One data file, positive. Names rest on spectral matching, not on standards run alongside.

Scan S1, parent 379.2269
79.0543 : 322 C6H7+
93.0701 : 487 C7H9+
95.0492 : 367 C6H7O+
105.0700 : 443 C8H9+
107.0859 : 181 C8H11+
117.0701 : 211 C9H9+
119.0856 : 653 C9H11+
121.0649 : 265 C8H9O+
129.0701 : 178 C10H9+
131.0858 : 447 C10H11+
143.0859 : 369 C11H11+
145.1015 : 999 C11H13+
157.1016 : 484 C12H13+
159.0810 : 446 C11H11O+
159.1173 : 203 C12H15+
161.0969 : 197 C11H13O+
169.1013 : 223 C13H13+
209.1328 : 187 C16H17+
Result: Ion C25H31O3+; neutral C25H30O3, RDBE 11; structure open. tR 406 s.

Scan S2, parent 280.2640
81.0701 : 905 C6H9+
83.0857 : 552 C6H11+
93.0700 : 253 C7H9+
95.0856 : 999 C7H11+
97.1013 : 473 C7H13+
107.0854 : 238 C8H11+
109.1013 : 738 C8H13+
114.0910 : 199 C6H12NO+
119.0856 : 234 C9H11+
121.1012 : 292
123.1169 : 441 C9H15+
133.1011 : 369 C10H13+
135.1168 : 243 C10H15+
147.1177 : 230 C11H15+
149.1327 : 290 C11H17+
245.2266 : 795 C18H29+
263.2371 : 845 C18H31O+
280.2638 : 715 C18H34NO+ precursor
Result: Ion formula C18H34NO+; adduct and structure open. Likely class: Fatty Acyls. Estimated probability 0.99. tR 366 s.

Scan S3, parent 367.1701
91.0544 : 999 C7H7+
105.0337 : 226 C7H5O+
105.0701 : 321 C8H9+
115.0546 : 34
117.0700 : 147 C9H9+
129.0703 : 42 C10H9+
151.0755 : 51 C9H11O2+
161.1328 : 34
183.0811 : 48 C13H11O+
197.0598 : 39
198.0685 : 35
217.1018 : 85 C17H13+
228.0935 : 43
229.1019 : 41 C18H13+
243.1172 : 83 C19H15+
261.1278 : 59 C19H17O+
289.1228 : 683 C20H17O2+
367.1701 : 795 C26H23O2+ precursor
Result: Ion C26H23O2+, likely [M+H]+ of C26H22O2; structure open. Estimated probability 0.93. tR 383 s.

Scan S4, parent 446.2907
81.0701 : 103 C6H9+
85.0650 : 55 C5H9O+
91.0544 : 68 C7H7+
93.0701 : 277 C7H9+
95.0857 : 67 C7H11+
105.0701 : 166 C8H9+
107.0857 : 68 C8H11+
111.0806 : 53 C7H11O+
119.0857 : 103 C9H11+
151.0755 : 55 C9H11O2+
161.1327 : 138 C12H17+
169.0862 : 59 C9H13O3+
181.0861 : 60 C10H13O3+
197.0811 : 999 C10H13O4+
219.1018 : 57 C13H15O3+
231.1020 : 69 C14H15O3+
235.0966 : 59 C13H15O4+
237.1124 : 65 C13H17O4+
Result: Ion formula C26H40NO5+; adduct and structure open. Estimated probability 0.97. tR 397 s.

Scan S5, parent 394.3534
80.9480 : 53
85.1013 : 191 C6H13+
89.0599 : 999
107.0705 : 83 C4H11O3+
133.0860 : 501
151.0971 : 64 C6H15O4+
177.1124 : 130
195.1228 : 432 C8H19O5+
334.0844 : 48
377.3254 : 318 C21H45O5+
394.3476 : 247
Result: Ion C21H48NO5+, likely [M+NH4]+ of C21H44O5; structure open. Likely class: Organooxygen compounds. Estimated probability 0.95. tR 384 s.
Candidates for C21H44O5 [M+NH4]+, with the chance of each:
  2-[2-[2-(2-tridecoxyethoxy)ethoxy]ethoxy]ethanol, CCCCCCCCCCCCCOCCOCCOCCOCCO: 0.13
  2-[2-[2-(2-tridecan-7-yloxyethoxy)ethoxy]ethoxy]ethanol, CCCCCCC(CCCCCC)OCCOCCOCCOCCO: 0.06
  CCCCCCCCCCCC(C)OCCOCCOCCOCCO (in silico): 0.04
  other: 0.77

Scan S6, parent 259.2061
85.0650 : 164 C5H9O+
105.0703 : 117 C8H9+
107.0856 : 116 C8H11+
111.0805 : 119 C7H11O+
119.0857 : 407 C9H11+
123.1170 : 189 C9H15+
133.1012 : 239 C10H13+
135.0809 : 171 C9H11O+
145.1014 : 213 C11H13+
147.1171 : 118 C11H15+
159.1169 : 222 C12H15+
161.1327 : 237 C12H17+
171.1173 : 132 C13H15+
175.1484 : 999 C13H19+
185.1323 : 133 C14H17+
201.1643 : 228 C15H21+
241.1946 : 115 C18H25+
259.2061 : 367 C18H27O+ precursor
Result: Ion formula C18H27O+; adduct and structure open. Likely class: Prenol lipids. Estimated probability 1.00. tR 387 s.

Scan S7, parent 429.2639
81.0701 : 83 C6H9+
91.0544 : 46 C7H7+
93.0701 : 190 C7H9+
95.0856 : 57 C7H11+
105.0700 : 120 C8H9+
107.0857 : 58 C8H11+
119.0857 : 89 C9H11+
133.1014 : 53 C10H13+
147.1170 : 45 C11H15+
151.0756 : 54 C9H11O2+
161.1327 : 94 C12H17+
169.0865 : 44 C9H13O3+
181.0862 : 47 C10H13O3+
195.1017 : 45 C11H15O3+
197.0810 : 999 C10H13O4+
231.1020 : 71 C14H15O3+
237.1122 : 71 C13H17O4+
429.2641 : 57 C26H37O5+ precursor
Result: Ion formula C26H37O5+; adduct and structure open. Likely class: Prenol lipids. Estimated probability 0.94. tR 395 s.

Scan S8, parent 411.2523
81.0701 : 57 C6H9+
93.0702 : 66 C7H9+
105.0702 : 133 C8H9+
107.0858 : 88 C8H11+
119.0856 : 82 C9H11+
151.0759 : 53 C9H11O2+
159.1173 : 122 C12H15+
161.1327 : 763 C12H17+
181.0867 : 77 C10H13O3+
197.0811 : 999 C10H13O4+
201.1642 : 89 C15H21+
211.0966 : 50 C11H15O4+
215.1801 : 69 C16H23+
216.1885 : 65
227.1797 : 52 C17H23+
231.1020 : 56 C14H15O3+
379.2264 : 80 C25H31O3+
411.2532 : 91 C26H35O4+ precursor
Result: Ion formula C26H35O4+; adduct and structure open. Estimated probability 0.96. tR 396 s.

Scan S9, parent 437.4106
81.0701 : 118 C6H9+
84.0810 : 814 C5H10N+
123.1169 : 554 C9H15+
140.1432 : 45 C9H18N+
270.9966 : 38
364.3205 : 141 C23H42NO2+
433.7195 : 27
437.4106 : 999 C27H53N2O2+ precursor
Result: Ion C27H53N2O2+, likely [M+H]+ of C27H52N2O2; structure open. Estimated probability 0.87. tR 411 s.
Candidates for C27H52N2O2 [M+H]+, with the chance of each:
  CCCCCCCCCCCCCCCCC(=O)C(=O)NC1CC(C)(C)NC(C)(C)C1 (in silico): 0.13
  CCCCCCC(O)CC=CCCCCCCCC(=O)NC1CC(C)(C)NC(C)(C)C1 (in silico): 0.07
  other: 0.80

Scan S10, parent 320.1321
80.9480 : 85
175.1114 : 28
204.0477 : 27
232.0430 : 701 C12H10NO2S+
270.0943 : 20
288.1056 : 999 C16H18NO2S+
306.1165 : 322 C16H20NO3S+
320.1317 : 692 C17H22NO3S+ precursor
Result: Ion C17H22NO3S+; neutral C17H21NO3S, RDBE 8; structure open. tR 382 s.

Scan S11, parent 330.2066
90.9767 : 456
129.0697 : 72 C10H9+
144.0937 : 277 C11H12+•
158.9640 : 123
188.1067 : 63 C12H14NO+
202.0860 : 171 C12H12NO2+
216.1023 : 170 C13H14NO2+
220.0970 : 999 C12H14NO3+
220.9343 : 327
228.1376 : 127 C15H18NO+
234.1130 : 273 C13H16NO3+
246.1126 : 625 C14H16NO3+
256.1324 : 72 C16H18NO2+
260.1284 : 72 C15H18NO3+
274.1424 : 236
300.2086 : 96
312.1978 : 85
330.2074 : 168 C20H28NO3+ precursor
Result: Ion formula C20H28NO3+; adduct and structure open. Estimated probability 0.92. tR 358 s.

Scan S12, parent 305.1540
83.0494 : 79 C5H7O+
90.9768 : 64
91.0544 : 106 C7H7+
93.0699 : 38
105.0337 : 58 C7H5O+
105.0702 : 45 C8H9+
107.0858 : 37
121.0651 : 40 C8H9O+
129.0697 : 41 C10H9+
143.0855 : 54 C11H11+
166.0785 : 39
171.0805 : 36
171.1165 : 65 C13H15+
181.1015 : 126 C14H13+
185.0957 : 49 C13H13O+
199.1119 : 150 C14H15O+
227.1069 : 999 C15H15O2+
305.1540 : 514 C21H21O2+ precursor
Result: Ion C21H21O2+, likely [M+H]+ of C21H20O2; structure open. Estimated probability 0.92. tR 351 s.

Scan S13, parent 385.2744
81.0702 : 22
85.0651 : 35
93.0702 : 21
95.0857 : 56 C7H11+
121.1015 : 55
147.1174 : 38
151.0756 : 999 C9H11O2+
161.1328 : 67 C12H17+
177.0916 : 64 C11H13O2+
191.1067 : 364 C12H15O2+
203.1075 : 21
203.1801 : 69 C15H23+
205.1227 : 172 C13H17O2+
324.3262 : 33
332.7240 : 27
367.2629 : 26
385.2736 : 248 C25H37O3+ precursor
Result: Ion formula C25H37O3+; adduct and structure open. Likely class: Prenol lipids. Estimated probability 1.00. tR 388 s.

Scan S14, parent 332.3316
91.0543 : 422 C7H7+
105.0335 : 29
128.9533 : 15
149.0599 : 292
195.9704 : 18
197.1633 : 13
202.7945 : 12
231.2036 : 14
240.2689 : 205 C16H34N+
332.3312 : 999 C23H42N+ precursor
Result: Ion formula C23H42N+; adduct and structure open. Likely class: Benzene and substituted derivatives. Estimated probability 1.00. tR 351 s.

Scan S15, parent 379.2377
105.0336 : 114 C7H5O+
204.0813 : 75 C15H10N+
232.0761 : 999
250.0867 : 961 C16H12NO2+
Result: Level 3: C24H27NO2 | [M+NH4]+ | Octocrylene or isomer | CCCCC(CC)COC(=O)C(C#N)=C(c1ccccc1)c1ccccc1. Belongs to Benzene and substituted derivatives. tR 416 s.

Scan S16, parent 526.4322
87.0442 : 31
89.0599 : 999
133.0860 : 675
177.1123 : 200
221.1392 : 24
227.2006 : 22
239.1492 : 30
283.1748 : 34
327.2018 : 432 C14H31O8+
Result: Ion C27H60NO8+, likely [M+NH4]+ of C27H56O8; structure open. Likely class: Organooxygen compounds. Estimated probability 0.99. tR 365 s.
Candidates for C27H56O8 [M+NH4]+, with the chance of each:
  CCCCCCCCCCCCCOCCOCCOCCOCCOCCOCCOCCO: 0.19
  CCCCCCCCCCCC(C)OCCOCCOCCOCCOCCOCCOCCO (in silico): 0.10
  other: 0.71

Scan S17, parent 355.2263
93.0700 : 636 C7H9+
95.0493 : 999 C6H7O+
105.0700 : 541 C8H9+
109.1013 : 476 C8H13+
119.0856 : 424 C9H11+
123.0806 : 316 C8H11O+
131.0856 : 314 C10H11+
133.1012 : 414 C10H13+
135.0804 : 407 C9H11O+
143.0856 : 326 C11H11+
145.1012 : 641 C11H13+
157.1013 : 663 C12H13+
159.1173 : 340 C12H15+
161.0959 : 326 C11H13O+
173.1329 : 357 C13H17+
185.1325 : 325 C14H17+
209.1330 : 382 C16H17+
308.8997 : 314
Result: Ion formula C23H31O3+; adduct and structure open. Estimated probability 0.99. tR 351 s.

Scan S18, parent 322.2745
81.0701 : 684 C6H9+
85.0652 : 328 C5H9O+
93.0700 : 999 C7H9+
95.0857 : 623 C7H11+
105.0701 : 745 C8H9+
107.0856 : 647 C8H11+
109.1014 : 319 C8H13+
111.0804 : 370 C7H11O+
119.0857 : 611 C9H11+
121.1013 : 746
133.1015 : 473 C10H13+
135.1167 : 344 C10H15+
147.1171 : 556 C11H15+
149.1325 : 315 C11H17+
159.1169 : 449 C12H15+
161.1325 : 919 C12H17+
163.1486 : 580 C12H19+
173.1327 : 376 C13H17+
Result: Ion formula C20H36NO2+; adduct and structure open. Estimated probability 1.00. tR 357 s.

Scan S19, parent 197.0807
95.0860 : 51 C7H11+
113.9639 : 120
114.9660 : 41
123.0804 : 81 C8H11O+
131.9743 : 38
132.9757 : 51
136.0525 : 46 C8H8O2+•
137.0599 : 92 C8H9O2+
138.0667 : 65 C8H10O2+•
151.0756 : 324 C9H11O2+
153.0307 : 37
154.0626 : 365 C8H10O3+•
169.0862 : 250 C9H13O3+
182.0576 : 206 C9H10O4+•
197.0812 : 999 C10H13O4+ precursor
Result: Ion formula C10H13O4+; adduct and structure open. Estimated probability 1.00. tR 396 s.

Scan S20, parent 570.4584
85.1011 : 24
87.0443 : 54 C4H7O2+
89.0599 : 999 C4H9O2+
107.0702 : 25
133.0860 : 737 C6H13O3+
177.1127 : 183 C8H17O4+
227.2036 : 24
283.1755 : 27
291.2972 : 24
327.1994 : 34
371.2285 : 311 C16H35O9+
Result: Ion C29H64NO9+, likely [M+NH4]+ of C29H60O9; structure open. Likely class: Organooxygen compounds. Estimated probability 0.96. tR 362 s.
Candidates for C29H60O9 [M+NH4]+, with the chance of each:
  CCCCCCCCCCCC(C)OCCOCCOCCOCCOCCOCCOCCOCCO: 0.26
  CCCCCCCCCCCCCOCCOCCOCCOCCOCCOCCOCCOCCO: 0.14
  CCCCCCCCCCC(CC)OCCOCCOCCOCCOCCOCCOCCOCCO (in silico): 0.04
  CCCCCCC(CCCCCC)OCCOCCOCCOCCOCCOCCOCCOCCO (in silico): 0.03
  other: 0.53

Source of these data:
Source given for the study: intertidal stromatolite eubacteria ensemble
Mass spectrometer: Q Exactive
Preparation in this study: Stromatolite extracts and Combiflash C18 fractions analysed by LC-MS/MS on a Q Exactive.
Sample metadata: setting: intertidal pool
Title: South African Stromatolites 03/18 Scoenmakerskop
